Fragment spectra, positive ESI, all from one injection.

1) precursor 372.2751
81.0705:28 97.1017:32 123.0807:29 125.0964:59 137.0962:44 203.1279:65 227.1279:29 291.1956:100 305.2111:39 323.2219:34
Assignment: Likely formula C20H34O5 ([M+NH4]+, ion C20H38NO5+). It comes off at 1580 s.
Annotated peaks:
- 323.2219 = C19H31O4+ (loss of CH7NO)
- 305.2111 = C19H29O3+ (loss of CH9NO2)
- 291.1956 = C18H27O3+ (loss of C2H11NO2)
- 227.1279 = C12H19O4+
- 203.1279 = C10H19O4+
- 137.0962 = C9H13O+
- 125.0964 = C8H13O+
- 123.0807 = C8H11O+
- 97.1017 = C7H13+
- 81.0705 = C6H9+

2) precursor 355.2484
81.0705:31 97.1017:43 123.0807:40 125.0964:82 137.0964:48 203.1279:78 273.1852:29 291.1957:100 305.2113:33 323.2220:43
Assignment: Likely formula C20H34O5 ([M+H]+, ion C20H35O5+). It comes off at 1581 s.
Annotated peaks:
- 323.2220 = C19H31O4+ (loss of CH4O)
- 305.2113 = C19H29O3+ (loss of CH6O2)
- 291.1957 = C18H27O3+ (loss of C2H8O2)
- 273.1852 = C18H25O2+ (loss of C2H10O3)
- 203.1279 = C10H19O4+
- 137.0964 = C9H13O+
- 125.0964 = C8H13O+
- 123.0807 = C8H11O+
- 97.1017 = C7H13+
- 81.0705 = C6H9+

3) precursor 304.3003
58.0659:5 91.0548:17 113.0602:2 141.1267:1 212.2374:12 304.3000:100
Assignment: Benzododecinium, CCCCCCCCCCCC[N+](C)(C)Cc1ccccc1 or a close isomer (C21H38N, [M]+). Likely class: Benzene and substituted derivatives. It comes off at 1586 s.
Annotated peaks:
- 304.3000 = C21H38N+ precursor
- 212.2374 = C14H30N+ (loss of C7H8)
- 91.0548 = C7H7+
- 58.0659 = C3H8N+
Possible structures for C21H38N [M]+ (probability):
- Benzododecinium, CCCCCCCCCCCC[N+](C)(C)Cc1ccccc1, p=0.97
- something else, p=0.03

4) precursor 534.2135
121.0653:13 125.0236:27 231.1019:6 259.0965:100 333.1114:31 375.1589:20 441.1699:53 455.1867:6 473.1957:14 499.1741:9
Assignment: Ion formula C30H32NO8+; adduct and structure open. It comes off at 1587 s.
Annotated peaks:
- 473.1957 = C29H29O6+ (loss of CH3NO2)
- 455.1867 = C29H27O5+ (loss of CH5NO3)
- 441.1699 = C28H25O5+ (loss of C2H7NO3)
- 375.1589 = C24H23O4+
- 259.0965 = C15H15O4+
- 231.1019 = C14H15O3+
- 125.0236 = C6H5O3+
- 121.0653 = C8H9O+

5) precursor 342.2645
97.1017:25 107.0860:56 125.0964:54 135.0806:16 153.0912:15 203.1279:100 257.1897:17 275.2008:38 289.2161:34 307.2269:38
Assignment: Ion formula C19H36NO4+; adduct and structure open. It comes off at 1588 s.
Annotated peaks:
- 307.2269 = C19H31O3+ (loss of H2O + NH3)
- 289.2161 = C19H29O2+ (loss of 2 H2O + NH3)
- 275.2008 = C18H27O2+ (loss of CH9NO2)
- 257.1897 = C18H25O+ (loss of CH11NO3)
- 203.1279 = C10H19O4+
- 153.0912 = C9H13O2+
- 135.0806 = C9H11O+
- 125.0964 = C8H13O+
- 107.0860 = C8H11+
- 97.1017 = C7H13+

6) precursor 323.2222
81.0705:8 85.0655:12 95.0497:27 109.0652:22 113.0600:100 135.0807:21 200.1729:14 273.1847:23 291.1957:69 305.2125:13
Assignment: Ion formula C19H31O4+; adduct and structure open. It comes off at 1590 s.
Annotated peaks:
- 305.2125 = C19H29O3+ (loss of H2O)
- 291.1957 = C18H27O3+ (loss of CH4O)
- 273.1847 = C18H25O2+ (loss of CH6O2)
- 135.0807 = C9H11O+
- 113.0600 = C6H9O2+
- 109.0652 = C7H9O+
- 95.0497 = C6H7O+
- 85.0655 = C5H9O+
- 81.0705 = C6H9+

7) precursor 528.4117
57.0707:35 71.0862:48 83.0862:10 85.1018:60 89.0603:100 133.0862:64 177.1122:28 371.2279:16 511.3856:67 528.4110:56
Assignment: Likely formula C26H54O9 ([M+NH4]+, ion C26H58NO9+). Likely class: Organooxygen compounds. It comes off at 1613 s.
Annotated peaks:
- 528.4110 = C26H58NO9+ precursor
- 511.3856 = C26H55O9+ (loss of NH3)
- 371.2279 = C16H35O9+
- 177.1122 = C8H17O4+
- 133.0862 = C6H13O3+
- 89.0603 = C4H9O2+
- 85.1018 = C6H13+
- 83.0862 = C6H11+
- 71.0862 = C5H11+
- 57.0707 = C4H9+
Possible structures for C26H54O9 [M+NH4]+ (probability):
- CCCCCCCCCCOCCOCCOCCOCCOCCOCCOCCOCCO, p=0.51
- something else, p=0.49

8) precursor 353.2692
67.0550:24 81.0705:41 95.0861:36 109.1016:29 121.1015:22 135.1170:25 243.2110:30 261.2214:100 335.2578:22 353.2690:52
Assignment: Ion formula C21H37O4+; adduct and structure open. Likely class: Fatty Acyls. It comes off at 1618 s.
Annotated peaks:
- 353.2690 = C21H37O4+ precursor
- 335.2578 = C21H35O3+ (loss of H2O)
- 261.2214 = C18H29O+ (loss of C3H8O3)
- 243.2110 = C18H27+
- 135.1170 = C10H15+
- 121.1015 = C9H13+
- 109.1016 = C8H13+
- 95.0861 = C7H11+
- 81.0705 = C6H9+
- 67.0550 = C5H7+

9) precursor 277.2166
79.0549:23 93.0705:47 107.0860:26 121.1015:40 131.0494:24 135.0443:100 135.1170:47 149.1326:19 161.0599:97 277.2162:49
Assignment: Ion formula C18H29O2+; adduct and structure open. It comes off at 1628 s.
Annotated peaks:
- 277.2162 = C18H29O2+ precursor
- 149.1326 = C11H17+
- 135.1170 = C10H15+
- 135.0443 = C8H7O2+
- 131.0494 = C9H7O+
- 121.1015 = C9H13+
- 107.0860 = C8H11+
- 93.0705 = C7H9+
- 79.0549 = C6H7+

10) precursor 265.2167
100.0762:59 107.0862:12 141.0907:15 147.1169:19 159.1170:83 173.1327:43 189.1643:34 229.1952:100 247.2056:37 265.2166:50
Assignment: Ion formula C17H29O2+; adduct and structure open. It comes off at 1635 s.
Annotated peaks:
- 265.2166 = C17H29O2+ precursor
- 247.2056 = C17H27O+ (loss of H2O)
- 229.1952 = C17H25+ (loss of 2 H2O)
- 189.1643 = C14H21+ (loss of C3H8O2)
- 147.1169 = C11H15+
- 141.0907 = C8H13O2+
- 107.0862 = C8H11+

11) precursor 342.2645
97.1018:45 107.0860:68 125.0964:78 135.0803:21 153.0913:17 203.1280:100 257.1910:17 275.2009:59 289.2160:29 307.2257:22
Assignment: Likely formula C19H32O4 ([M+NH4]+, ion C19H36NO4+). It comes off at 1643 s.
Annotated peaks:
- 289.2160 = C19H29O2+ (loss of 2 H2O + NH3)
- 275.2009 = C18H27O2+ (loss of CH9NO2)
- 257.1910 = C18H25O+ (loss of CH11NO3)
- 203.1280 = C10H19O4+
- 153.0913 = C9H13O2+
- 135.0803 = C9H11O+
- 125.0964 = C8H13O+
- 107.0860 = C8H11+
- 97.1018 = C7H13+

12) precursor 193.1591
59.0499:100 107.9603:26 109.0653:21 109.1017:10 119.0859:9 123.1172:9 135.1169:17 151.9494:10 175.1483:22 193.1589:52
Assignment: Ion formula C13H21O+; adduct and structure open. It comes off at 1644 s.
Annotated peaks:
- 193.1589 = C13H21O+ precursor
- 175.1483 = C13H19+ (loss of H2O)
- 135.1169 = C10H15+ (loss of C3H6O)
- 123.1172 = C9H15+ (loss of C4H6O)
- 119.0859 = C9H11+ (loss of C4H10O)
- 109.1017 = C8H13+ (loss of C5H8O)
- 109.0653 = C7H9O+ (loss of C6H12)
- 59.0499 = C3H7O+
Possible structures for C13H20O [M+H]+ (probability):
- Ionone, CC(=O)C=CC1C(C)=CCCC1(C)C, p=0.41
- pseudoionone, CC(=O)C=CC=C(C)CCC=C(C)C, p=0.07
- something else, p=0.52

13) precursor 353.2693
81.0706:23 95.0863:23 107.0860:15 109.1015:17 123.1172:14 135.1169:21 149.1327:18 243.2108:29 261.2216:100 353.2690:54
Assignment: Ion formula C21H37O4+; adduct and structure open. Likely class: Fatty Acyls. It comes off at 1650 s.
Annotated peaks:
- 353.2690 = C21H37O4+ precursor
- 261.2216 = C18H29O+ (loss of C3H8O3)
- 243.2108 = C18H27+
- 149.1327 = C11H17+
- 135.1169 = C10H15+
- 123.1172 = C9H15+
- 109.1015 = C8H13+
- 107.0860 = C8H11+
- 95.0863 = C7H11+
- 81.0706 = C6H9+

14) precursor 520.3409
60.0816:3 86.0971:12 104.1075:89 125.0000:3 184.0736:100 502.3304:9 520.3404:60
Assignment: Level 3: LPC 18:2 | C26H50NO7P | [M+H]+. It comes off at 1664 s.
Annotated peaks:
- 520.3404 = C26H51NO7P+ precursor
- 502.3304 = C26H49NO6P+ (loss of H2O)
- 184.0736 = C5H15NO4P+
- 104.1075 = C5H14NO+
- 86.0971 = C5H12N+

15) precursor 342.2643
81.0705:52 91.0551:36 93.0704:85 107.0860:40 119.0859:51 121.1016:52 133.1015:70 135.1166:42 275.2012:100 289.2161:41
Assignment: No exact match. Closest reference: Androsterone, CC12CCC3C(CCC4CC(O)CCC43C)C1CCC2=O ([M+NH4]+ 308.2584), shifted by +34.0055 (+H2O2). That gives C19H32O4 ([M+NH4]+). The link is tentative. It comes off at 1683 s.
Annotated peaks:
- 289.2161 = C19H29O2+ (loss of 2 H2O + NH3)
- 135.1166 = C10H15+
- 133.1015 = C10H13+
- 121.1016 = C9H13+
- 119.0859 = C9H11+
- 107.0860 = C8H11+
- 93.0704 = C7H9+
- 91.0551 = C7H7+
- 81.0705 = C6H9+

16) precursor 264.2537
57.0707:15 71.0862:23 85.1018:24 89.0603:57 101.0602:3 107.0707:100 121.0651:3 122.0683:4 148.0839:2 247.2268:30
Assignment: Likely formula C14H30O3 ([M+NH4]+, ion C14H34NO3+). It comes off at 1695 s.
Annotated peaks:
- 247.2268 = C14H31O3+ (loss of NH3)
- 107.0707 = C4H11O3+
- 85.1018 = C6H13+
- 71.0862 = C5H11+
- 57.0707 = C4H9+
Possible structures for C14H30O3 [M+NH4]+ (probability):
- 2-(2-decoxyethoxy)ethanol, CCCCCCCCCCOCCOCCO, p=0.24
- 2-[2-(8-methylnonoxy)ethoxy]ethanol, CC(C)CCCCCCCOCCOCCO, p=0.08
- 2-[2-(7-methylnonoxy)ethoxy]ethanol, CCC(C)CCCCCCOCCOCCO, p=0.04
- something else, p=0.64

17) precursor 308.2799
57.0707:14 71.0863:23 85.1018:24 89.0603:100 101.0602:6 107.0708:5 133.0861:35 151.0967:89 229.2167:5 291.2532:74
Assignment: Likely formula C16H34O4 ([M+NH4]+, ion C16H38NO4+). Likely class: Organooxygen compounds. It comes off at 1696 s.
Annotated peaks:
- 291.2532 = C16H35O4+ (loss of NH3)
- 229.2167 = C14H29O2+ (loss of C2H9NO2)
- 151.0967 = C6H15O4+
- 107.0708 = C4H11O3+
- 101.0602 = C5H9O2+
- 85.1018 = C6H13+
- 71.0863 = C5H11+
- 57.0707 = C4H9+
Possible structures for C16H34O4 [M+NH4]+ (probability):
- 2-[2-(2-decoxyethoxy)ethoxy]ethanol, CCCCCCCCCCOCCOCCOCCO, p=0.49
- 2-[2-[2-(8-methylnonoxy)ethoxy]ethoxy]ethanol, CC(C)CCCCCCCOCCOCCOCCO, p=0.14
- 2-[2-[2-(3-methylnonoxy)ethoxy]ethoxy]ethanol, CCCCCCC(C)CCOCCOCCOCCO, p=0.06
- 2-[2-[2-(7-methylnonoxy)ethoxy]ethoxy]ethanol, CCC(C)CCCCCCOCCOCCOCCO, p=0.04
- something else, p=0.27

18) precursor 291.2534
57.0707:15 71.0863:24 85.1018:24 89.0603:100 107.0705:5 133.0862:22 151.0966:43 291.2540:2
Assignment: Ion formula C16H35O4+; adduct and structure open. Likely class: Organooxygen compounds. Co-elutes with scan 17, which gives this ion as a fragment: possibly formed in the source. It comes off at 1698 s.
Annotated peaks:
- 291.2540 = C16H35O4+ precursor
- 151.0966 = C6H15O4+
- 107.0705 = C4H11O3+
- 85.1018 = C6H13+
- 71.0863 = C5H11+
- 57.0707 = C4H9+

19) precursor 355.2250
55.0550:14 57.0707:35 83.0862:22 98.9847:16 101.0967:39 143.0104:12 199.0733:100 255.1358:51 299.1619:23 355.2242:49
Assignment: Likely formula C16H35O6P ([M+H]+, ion C16H36O6P+). Likely class: Organic phosphoric acids and derivatives. It comes off at 1738 s.
Annotated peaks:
- 355.2242 = C16H36O6P+ precursor
- 299.1619 = C12H28O6P+ (loss of C4H8)
- 255.1358 = C10H24O5P+
- 199.0733 = C6H16O5P+
- 143.0104 = C2H8O5P+
- 101.0967 = C6H13O+
- 98.9847 = H4O4P+
- 83.0862 = C6H11+
- 57.0707 = C4H9+
- 55.0550 = C4H7+
Possible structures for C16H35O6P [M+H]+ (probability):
- CCCCOCCOP(=O)(OCCCC)OCCOCCCC (in silico), p=0.22
- something else, p=0.78

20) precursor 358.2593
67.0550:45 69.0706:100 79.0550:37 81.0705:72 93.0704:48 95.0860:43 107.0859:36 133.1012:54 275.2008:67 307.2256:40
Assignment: Ion formula C19H36NO5+; adduct and structure open. It comes off at 1783 s.
Annotated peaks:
- 275.2008 = C18H27O2+ (loss of CH9NO3)
- 133.1012 = C10H13+
- 107.0859 = C8H11+
- 95.0860 = C7H11+
- 93.0704 = C7H9+
- 81.0705 = C6H9+
- 79.0550 = C6H7+
- 69.0706 = C5H9+
- 67.0550 = C5H7+

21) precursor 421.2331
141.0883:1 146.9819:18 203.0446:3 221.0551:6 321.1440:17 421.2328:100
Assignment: Likely formula C18H39O7P ([M+Na]+, ion C18H39NaO7P+). Likely class: Organic phosphoric acids and derivatives. It comes off at 1784 s.
Annotated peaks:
- 421.2328 = C18H39NaO7P+ precursor
- 321.1440 = C12H27NaO6P+
- 221.0551 = C6H15NaO5P+
- 203.0446 = C6H13NaO4P+
- 146.9819 = C2H5NaO4P+
- 141.0883 = C6H14NaO2+
Possible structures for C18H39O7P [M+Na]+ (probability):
- Tri(butoxyethyl)phosphate, CCCCOCCOP(=O)(OCCOCCCC)OCCOCCCC, p=0.17
- something else, p=0.83

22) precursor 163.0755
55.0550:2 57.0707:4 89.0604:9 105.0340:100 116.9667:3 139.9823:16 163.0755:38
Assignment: Ion formula C10H11O2+; adduct and structure open. It comes off at 1786 s.
Annotated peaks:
- 163.0755 = C10H11O2+ precursor
- 105.0340 = C7H5O+ (loss of C3H6O)
Possible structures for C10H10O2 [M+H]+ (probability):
- Allyl benzoate, C=CCOC(=O)c1ccccc1, p=0.30
- Benzoylacetone, CC(=O)CC(=O)c1ccccc1, p=0.04
- something else, p=0.66

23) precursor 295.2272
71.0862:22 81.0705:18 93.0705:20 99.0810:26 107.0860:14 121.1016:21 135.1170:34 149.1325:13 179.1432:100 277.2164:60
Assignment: Likely formula C18H30O3 ([M+H]+, ion C18H31O3+). It comes off at 1788 s.
Annotated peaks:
- 277.2164 = C18H29O2+ (loss of H2O)
- 179.1432 = C12H19O+
- 149.1325 = C11H17+
- 135.1170 = C10H15+
- 121.1016 = C9H13+
- 107.0860 = C8H11+
- 99.0810 = C6H11O+
- 93.0705 = C7H9+
- 81.0705 = C6H9+
- 71.0862 = C5H11+

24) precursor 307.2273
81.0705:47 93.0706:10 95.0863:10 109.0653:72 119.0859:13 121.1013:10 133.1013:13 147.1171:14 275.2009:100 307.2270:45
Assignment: Ion formula C19H31O3+; adduct and structure open. It comes off at 1791 s.
Annotated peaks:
- 307.2270 = C19H31O3+ precursor
- 275.2009 = C18H27O2+ (loss of CH4O)
- 147.1171 = C11H15+
- 133.1013 = C10H13+
- 121.1013 = C9H13+
- 119.0859 = C9H11+
- 109.0653 = C7H9O+
- 95.0863 = C7H11+
- 93.0706 = C7H9+
- 81.0705 = C6H9+

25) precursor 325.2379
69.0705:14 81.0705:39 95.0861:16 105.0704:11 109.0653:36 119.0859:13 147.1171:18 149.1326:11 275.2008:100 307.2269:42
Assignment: Ion formula C19H33O4+; adduct and structure open. It comes off at 1793 s.
Annotated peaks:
- 307.2269 = C19H31O3+ (loss of H2O)
- 275.2008 = C18H27O2+ (loss of CH6O2)
- 149.1326 = C11H17+
- 147.1171 = C11H15+
- 119.0859 = C9H11+
- 109.0653 = C7H9O+
- 105.0704 = C8H9+
- 95.0861 = C7H11+
- 81.0705 = C6H9+
- 69.0705 = C5H9+

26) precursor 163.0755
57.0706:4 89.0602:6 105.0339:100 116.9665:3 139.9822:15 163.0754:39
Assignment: Ion formula C10H11O2+; adduct and structure open. It comes off at 1806 s.
Annotated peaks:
- 163.0754 = C10H11O2+ precursor
- 105.0339 = C7H5O+ (loss of C3H6O)
Possible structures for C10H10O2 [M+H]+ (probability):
- Allyl benzoate, C=CCOC(=O)c1ccccc1, p=0.30
- Benzoylacetone, CC(=O)CC(=O)c1ccccc1, p=0.04
- something else, p=0.66

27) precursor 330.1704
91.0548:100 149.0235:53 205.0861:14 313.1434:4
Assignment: Ion formula C19H24NO4+; adduct and structure open. Likely class: Benzene and substituted derivatives. It comes off at 1848 s.
Annotated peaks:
- 205.0861 = C12H13O3+
- 149.0235 = C8H5O3+
- 91.0548 = C7H7+

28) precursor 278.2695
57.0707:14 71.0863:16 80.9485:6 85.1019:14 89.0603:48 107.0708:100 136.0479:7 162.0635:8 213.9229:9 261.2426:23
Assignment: Likely formula C15H32O3 ([M+NH4]+, ion C15H36NO3+). Likely class: Organooxygen compounds. It comes off at 1853 s.
Annotated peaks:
- 261.2426 = C15H33O3+ (loss of NH3)
- 107.0708 = C4H11O3+
- 85.1019 = C6H13+
- 71.0863 = C5H11+
- 57.0707 = C4H9+
Possible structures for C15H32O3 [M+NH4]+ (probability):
- 2-(2-undecoxyethoxy)ethanol, CCCCCCCCCCCOCCOCCO, p=0.40
- 2-[2-(9-methyldecoxy)ethoxy]ethanol, CC(C)CCCCCCCCOCCOCCO, p=0.05
- something else, p=0.55

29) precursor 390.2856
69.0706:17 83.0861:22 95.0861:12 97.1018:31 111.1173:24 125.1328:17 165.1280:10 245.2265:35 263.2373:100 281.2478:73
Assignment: Likely formula C20H36O6 ([M+NH4]+, ion C20H40NO6+). It comes off at 1866 s.
Annotated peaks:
- 281.2478 = C18H33O2+
- 263.2373 = C18H31O+
- 245.2265 = C18H29+
- 165.1280 = C11H17O+
- 125.1328 = C9H17+
- 111.1173 = C8H15+
- 97.1018 = C7H13+
- 95.0861 = C7H11+
- 83.0861 = C6H11+
- 69.0706 = C5H9+

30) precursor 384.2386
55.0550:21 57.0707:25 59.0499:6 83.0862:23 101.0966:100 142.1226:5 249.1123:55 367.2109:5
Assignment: Ion formula C20H34NO6+; adduct and structure open. Likely class: Benzene and substituted derivatives. It comes off at 1876 s.
Annotated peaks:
- 101.0966 = C6H13O+
- 83.0862 = C6H11+
- 59.0499 = C3H7O+
- 57.0707 = C4H9+
- 55.0550 = C4H7+

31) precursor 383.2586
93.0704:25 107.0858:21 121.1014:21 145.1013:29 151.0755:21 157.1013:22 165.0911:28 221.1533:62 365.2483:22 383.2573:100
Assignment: Ion formula C25H35O3+; adduct and structure open. It comes off at 1880 s.
Annotated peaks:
- 383.2573 = C25H35O3+ precursor
- 365.2483 = C25H33O2+ (loss of H2O)
- 221.1533 = C14H21O2+
- 165.0911 = C10H13O2+
- 157.1013 = C12H13+
- 151.0755 = C9H11O2+
- 145.1013 = C11H13+
- 121.1014 = C9H13+
- 107.0858 = C8H11+
- 93.0704 = C7H9+

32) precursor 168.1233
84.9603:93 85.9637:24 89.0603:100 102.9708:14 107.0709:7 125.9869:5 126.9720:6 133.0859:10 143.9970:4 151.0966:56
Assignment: Likely formula C6H14O4 ([M+NH4]+, ion C6H18NO4+). Likely class: Organooxygen compounds. It comes off at 1890 s.
Annotated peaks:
- 151.0966 = C6H15O4+ (loss of NH3)
- 133.0859 = C6H13O3+ (loss of H2O + NH3)
- 107.0709 = C4H11O3+ (loss of C2H7NO)
- 89.0603 = C4H9O2+ (loss of C2H9NO2)
Possible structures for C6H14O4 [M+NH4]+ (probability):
- Triethylene glycol, OCCOCCOCCO, p=0.53
- something else, p=0.47

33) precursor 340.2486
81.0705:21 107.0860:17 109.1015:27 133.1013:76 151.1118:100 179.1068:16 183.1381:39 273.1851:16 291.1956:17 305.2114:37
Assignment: Ion formula C19H34NO4+; adduct and structure open. It comes off at 1901 s.
Annotated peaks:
- 305.2114 = C19H29O3+ (loss of H2O + NH3)
- 291.1956 = C18H27O3+ (loss of CH7NO)
- 273.1851 = C18H25O2+ (loss of CH9NO2)
- 183.1381 = C11H19O2+
- 179.1068 = C11H15O2+
- 151.1118 = C10H15O+
- 133.1013 = C10H13+
- 109.1015 = C8H13+
- 107.0860 = C8H11+
- 81.0705 = C6H9+

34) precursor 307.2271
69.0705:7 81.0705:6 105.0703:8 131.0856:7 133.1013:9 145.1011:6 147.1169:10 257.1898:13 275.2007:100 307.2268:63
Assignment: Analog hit: FA 18:2;O3 | [M+H-2H2O]+ | delta +14.0157 | +CH2. That gives C19H31O3+. Suggests one more CH2 (methylated form or homolog). The formula is firmer than the structure. It comes off at 1905 s.
Annotated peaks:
- 307.2268 = C19H31O3+ precursor
- 275.2007 = C18H27O2+ (loss of CH4O)
- 257.1898 = C18H25O+ (loss of CH6O2)
- 147.1169 = C11H15+
- 145.1011 = C11H13+
- 133.1013 = C10H13+
- 131.0856 = C10H11+
- 105.0703 = C8H9+
- 81.0705 = C6H9+
- 69.0705 = C5H9+

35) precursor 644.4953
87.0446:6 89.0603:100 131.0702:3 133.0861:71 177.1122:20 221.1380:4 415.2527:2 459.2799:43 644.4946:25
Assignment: Likely formula C32H66O11 ([M+NH4]+, ion C32H70NO11+). Likely class: Organooxygen compounds. It comes off at 1907 s.
Annotated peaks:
- 644.4946 = C32H70NO11+ precursor
- 459.2799 = C20H43O11+
- 221.1380 = C10H21O5+
- 177.1122 = C8H17O4+
- 133.0861 = C6H13O3+
- 89.0603 = C4H9O2+
- 87.0446 = C4H7O2+
Possible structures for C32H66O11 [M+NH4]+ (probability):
- CCCCCCCCCCCCOCCOCCOCCOCCOCCOCCOCCOCCOCCOCCO, p=0.37
- CC(C)CC(C)CC(CC(C)C)OCCOCCOCCOCCOCCOCCOCCOCCOCCOCCO, p=0.06
- CCCCCCCCCCC(C)OCCOCCOCCOCCOCCOCCOCCOCCOCCOCCO (in silico), p=0.04
- something else, p=0.53

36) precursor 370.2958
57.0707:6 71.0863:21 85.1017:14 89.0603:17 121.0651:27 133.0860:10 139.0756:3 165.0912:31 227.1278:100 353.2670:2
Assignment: Likely formula C21H36O4 ([M+NH4]+, ion C21H40NO4+). Likely class: Phenol ethers. It comes off at 1922 s.
Annotated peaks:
- 227.1278 = C12H19O4+
- 165.0912 = C10H13O2+
- 121.0651 = C8H9O+
- 85.1017 = C6H13+
- 71.0863 = C5H11+
- 57.0707 = C4H9+
Possible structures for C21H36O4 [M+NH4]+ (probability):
- CCCCCCC(C)(C)c1ccc(OCCOCCOCCO)cc1, p=0.29
- something else, p=0.71

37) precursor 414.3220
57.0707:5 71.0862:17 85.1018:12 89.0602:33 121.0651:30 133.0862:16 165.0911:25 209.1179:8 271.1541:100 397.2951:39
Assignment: Ion formula C23H44NO5+; adduct and structure open. It comes off at 1923 s.
Annotated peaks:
- 397.2951 = C23H41O5+ (loss of NH3)
- 271.1541 = C14H23O5+
- 209.1179 = C12H17O3+
- 165.0911 = C10H13O2+
- 121.0651 = C8H9O+
- 85.1018 = C6H13+
- 71.0862 = C5H11+
- 57.0707 = C4H9+

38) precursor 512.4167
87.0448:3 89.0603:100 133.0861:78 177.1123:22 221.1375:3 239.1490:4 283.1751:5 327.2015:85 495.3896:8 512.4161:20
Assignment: Likely formula C26H54O8 ([M+NH4]+, ion C26H58NO8+). Likely class: Organooxygen compounds. It comes off at 1924 s.
Annotated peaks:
- 512.4161 = C26H58NO8+ precursor
- 495.3896 = C26H55O8+ (loss of NH3)
- 327.2015 = C14H31O8+
- 283.1751 = C12H27O7+
- 239.1490 = C10H23O6+
- 177.1123 = C8H17O4+
- 133.0861 = C6H13O3+
- 89.0603 = C4H9O2+
Possible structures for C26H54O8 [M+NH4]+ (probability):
- Dodecylheptaglycol, CCCCCCCCCCCCOCCOCCOCCOCCOCCOCCOCCO, p=0.30
- CCCCCCCCCCC(C)OCCOCCOCCOCCOCCOCCOCCO (in silico), p=0.05
- something else, p=0.65

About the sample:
Organism or sample type: Piper methysticum
Mass spectrometer: Q Exactive
Material: leaf
Strain: Issa
Project: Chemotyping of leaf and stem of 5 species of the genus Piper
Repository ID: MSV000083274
